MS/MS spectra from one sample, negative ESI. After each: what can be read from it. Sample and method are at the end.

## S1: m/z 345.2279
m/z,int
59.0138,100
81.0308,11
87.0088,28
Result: Ion formula C18H33O6-; adduct and structure open. Confidence 0.98. tR 7.1 min. CE 30.
Peak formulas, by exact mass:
59.0138: C2H3O2-
87.0088: C3H3O3-

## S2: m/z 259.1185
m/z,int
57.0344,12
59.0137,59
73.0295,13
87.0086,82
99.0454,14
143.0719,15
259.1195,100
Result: Ion formula C12H19O6-; adduct and structure open. Confidence 1.00. tR 7.1 min. CE 30.
Peak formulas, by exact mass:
57.0344: C3H5O-
59.0137: C2H3O2-
73.0295: C3H5O2- loss of C9H14O4
87.0086: C3H3O3- loss of C9H16O3
99.0454: C5H7O2- loss of C7H12O4
143.0719: C7H11O3- loss of C5H8O3
259.1195: C12H19O6- precursor

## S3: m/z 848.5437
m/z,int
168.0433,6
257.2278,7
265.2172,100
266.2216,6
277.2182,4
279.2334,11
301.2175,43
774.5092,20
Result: Lipid: PC 17:2_20:5 (C45H76NO8P, [M+CH3COO]-). tR 7.1 min. CE 30.
Peak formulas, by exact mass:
168.0433: C4H11NO4P-
257.2278: C19H29-
265.2172: C17H29O2-
277.2182: C18H29O2-
279.2334: C18H31O2-
301.2175: C20H29O2-
774.5092: C44H73NO8P- loss of C3H6O2

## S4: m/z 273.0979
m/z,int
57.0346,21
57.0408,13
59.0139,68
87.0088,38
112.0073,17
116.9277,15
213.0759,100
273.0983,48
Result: Ion formula C12H17O7-; adduct and structure open. Confidence 0.99. tR 7.1 min. CE 30.
Peak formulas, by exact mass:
57.0346: C3H5O-
59.0139: C2H3O2-
87.0088: C3H3O3- loss of C9H14O4
213.0759: C10H13O5- loss of C2H4O2
273.0983: C12H17O7- precursor

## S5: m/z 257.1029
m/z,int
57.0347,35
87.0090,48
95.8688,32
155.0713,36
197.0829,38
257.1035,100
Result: Ion formula C12H17O6-; adduct and structure open. Confidence 0.97. tR 7.1 min. CE 30.
Peak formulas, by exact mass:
57.0347: C3H5O-
87.0090: C3H3O3- loss of C9H14O3
155.0713: C8H11O3- loss of C4H6O3
257.1035: C12H17O6- precursor

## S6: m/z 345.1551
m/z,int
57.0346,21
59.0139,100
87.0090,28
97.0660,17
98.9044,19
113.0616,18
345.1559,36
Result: Ion formula C16H25O8-; adduct and structure open. Confidence 0.97. tR 7.1 min. CE 30.
Peak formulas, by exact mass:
57.0346: C3H5O-
59.0139: C2H3O2-
87.0090: C3H3O3-
97.0660: C6H9O-
113.0616: C6H9O2-
345.1559: C16H25O8- precursor

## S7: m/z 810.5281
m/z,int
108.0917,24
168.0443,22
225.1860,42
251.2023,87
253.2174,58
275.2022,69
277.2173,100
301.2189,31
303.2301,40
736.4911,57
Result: PC 34:5, C42H74NO8P, [M+CH3COO]-; phosphatidylcholine by its class-specific fragments. tR 7.1 min. CE 30.
Peak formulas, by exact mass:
225.1860: C14H25O2-
251.2023: C16H27O2-
253.2174: C16H29O2-
275.2022: C18H27O2-
277.2173: C18H29O2-
736.4911: C41H71NO8P- loss of C3H6O2

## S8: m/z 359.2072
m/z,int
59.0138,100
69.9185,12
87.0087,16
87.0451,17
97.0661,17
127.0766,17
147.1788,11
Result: Ion formula C18H31O7-; adduct and structure open. Confidence 0.94. tR 7.1 min. CE 30.
Peak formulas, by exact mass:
59.0138: C2H3O2-
87.0087: C3H3O3-
87.0451: C4H7O2-
97.0661: C6H9O-
127.0766: C7H11O2-

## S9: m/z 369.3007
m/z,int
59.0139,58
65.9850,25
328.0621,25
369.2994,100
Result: Ion formula C22H41O4-; adduct and structure open. Confidence 0.92. tR 7.1 min. CE 30.
Peak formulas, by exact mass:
59.0139: C2H3O2-
369.2994: C22H41O4- precursor

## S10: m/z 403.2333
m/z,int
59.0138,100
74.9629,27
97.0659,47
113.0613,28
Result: Ion formula C20H35O8-; adduct and structure open. Confidence 0.91. tR 7.1 min. CE 30.
Peak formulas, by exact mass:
59.0138: C2H3O2-
97.0659: C6H9O-
113.0613: C6H9O2-

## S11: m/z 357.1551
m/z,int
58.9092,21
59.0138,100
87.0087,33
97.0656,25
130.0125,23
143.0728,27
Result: Ion formula C17H25O8-; adduct and structure open. Confidence 0.96. tR 7.1 min. CE 30.
Peak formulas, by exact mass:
59.0138: C2H3O2-
87.0087: C3H3O3-
97.0656: C6H9O-

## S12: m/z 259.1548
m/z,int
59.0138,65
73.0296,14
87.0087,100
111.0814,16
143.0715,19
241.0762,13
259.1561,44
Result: Ion formula C13H23O5-; adduct and structure open. Confidence 1.00. tR 7.1 min. CE 30.
Peak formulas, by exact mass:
59.0138: C2H3O2-
73.0296: C3H5O2- loss of C10H18O3
87.0087: C3H3O3- loss of C10H20O2
111.0814: C7H11O- loss of C6H12O4
143.0715: C7H11O3- loss of C6H12O2
259.1561: C13H23O5- precursor

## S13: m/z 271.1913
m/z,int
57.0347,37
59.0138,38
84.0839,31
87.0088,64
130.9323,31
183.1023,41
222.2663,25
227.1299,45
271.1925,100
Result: Ion formula C15H27O4-; adduct and structure open. Confidence 0.98. tR 7.2 min. CE 30.
Peak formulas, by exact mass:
57.0347: C3H5O-
59.0138: C2H3O2-
87.0088: C3H3O3- loss of C12H24O
183.1023: C10H15O3- loss of C5H12O
271.1925: C15H27O4- precursor

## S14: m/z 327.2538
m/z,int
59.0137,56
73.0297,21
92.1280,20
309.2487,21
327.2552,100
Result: Ion formula C19H35O4-; adduct and structure open. Confidence 0.99. tR 7.2 min. CE 30.
Peak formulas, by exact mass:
59.0137: C2H3O2-
73.0297: C3H5O2-
327.2552: C19H35O4- precursor

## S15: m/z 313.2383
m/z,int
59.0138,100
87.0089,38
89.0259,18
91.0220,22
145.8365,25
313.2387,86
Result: Ion formula C18H33O4-; adduct and structure open. Confidence 0.90. tR 7.2 min. CE 30.
Peak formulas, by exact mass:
59.0138: C2H3O2-
87.0089: C3H3O3-
313.2387: C18H33O4- precursor

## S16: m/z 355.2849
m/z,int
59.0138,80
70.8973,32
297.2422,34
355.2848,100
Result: Ion formula C21H39O4-; adduct and structure open. Confidence 0.99. tR 7.2 min. CE 30.
Peak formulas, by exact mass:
59.0138: C2H3O2-
355.2848: C21H39O4- precursor

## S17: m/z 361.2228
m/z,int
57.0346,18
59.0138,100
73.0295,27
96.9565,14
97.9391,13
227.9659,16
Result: Ion formula C18H33O7-; adduct and structure open. Confidence 0.95. tR 7.2 min. CE 30.
Peak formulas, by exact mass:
57.0346: C3H5O-
59.0138: C2H3O2-
73.0295: C3H5O2-

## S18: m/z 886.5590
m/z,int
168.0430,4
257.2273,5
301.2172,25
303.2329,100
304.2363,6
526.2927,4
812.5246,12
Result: Fragments are those of a phosphatidylcholine. Mass fits PC 20:4_20:5, C48H78NO8P, as [M+CH3COO]-. tR 7.2 min. CE 30.
Peak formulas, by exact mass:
168.0430: C4H11NO4P-
257.2273: C19H29-
301.2172: C20H29O2-
303.2329: C20H31O2-
526.2927: C27H45NO7P-
812.5246: C47H75NO8P- loss of C3H6O2

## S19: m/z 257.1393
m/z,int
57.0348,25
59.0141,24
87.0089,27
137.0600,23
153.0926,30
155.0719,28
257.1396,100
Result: Ion formula C13H21O5-; adduct and structure open. Confidence 1.00. tR 7.2 min. CE 30.
Peak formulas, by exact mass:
57.0348: C3H5O-
59.0141: C2H3O2- loss of C11H18O3
87.0089: C3H3O3- loss of C10H18O2
137.0600: C8H9O2- loss of C5H12O3
153.0926: C9H13O2- loss of C4H8O3
155.0719: C8H11O3- loss of C5H10O2
257.1396: C13H21O5- precursor

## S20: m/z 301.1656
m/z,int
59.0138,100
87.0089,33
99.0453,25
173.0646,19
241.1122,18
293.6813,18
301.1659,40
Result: Ion formula C15H25O6-; adduct and structure open. Confidence 0.99. tR 7.2 min. CE 30.
Peak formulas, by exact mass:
59.0138: C2H3O2-
87.0089: C3H3O3-
99.0453: C5H7O2-
301.1659: C15H25O6- precursor

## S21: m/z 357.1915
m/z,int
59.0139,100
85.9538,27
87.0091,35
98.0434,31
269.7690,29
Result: Ion formula C18H29O7-; adduct and structure open. Confidence 0.92. tR 7.2 min. CE 30.
Peak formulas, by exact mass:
59.0139: C2H3O2-
87.0091: C3H3O3-

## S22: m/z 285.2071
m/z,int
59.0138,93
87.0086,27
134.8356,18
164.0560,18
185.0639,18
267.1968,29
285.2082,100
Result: Ion formula C16H29O4-; adduct and structure open. Confidence 1.00. tR 7.2 min. CE 30.
Peak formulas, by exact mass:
59.0138: C2H3O2-
87.0086: C3H3O3- loss of C13H26O
267.1968: C16H27O3- loss of H2O
285.2082: C16H29O4- precursor

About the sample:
Organism or sample type: Caenorhabditis elegans
MS platform: Thermo Orbitrap ID-X Tribrid
Study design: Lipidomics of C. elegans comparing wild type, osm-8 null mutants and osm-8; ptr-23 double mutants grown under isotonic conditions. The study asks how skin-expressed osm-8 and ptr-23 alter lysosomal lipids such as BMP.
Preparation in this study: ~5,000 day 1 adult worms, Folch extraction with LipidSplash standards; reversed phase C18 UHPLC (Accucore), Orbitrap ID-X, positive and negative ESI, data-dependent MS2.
Sample metadata: material: whole worms (day 1 adults); genotype: osm-8(dr170) ptr-23(dr180) double mutant; time: day 1 adult; medium: NGM plates with OP50, 51 mM NaCl; method: negative mode lipidomics, C18
Data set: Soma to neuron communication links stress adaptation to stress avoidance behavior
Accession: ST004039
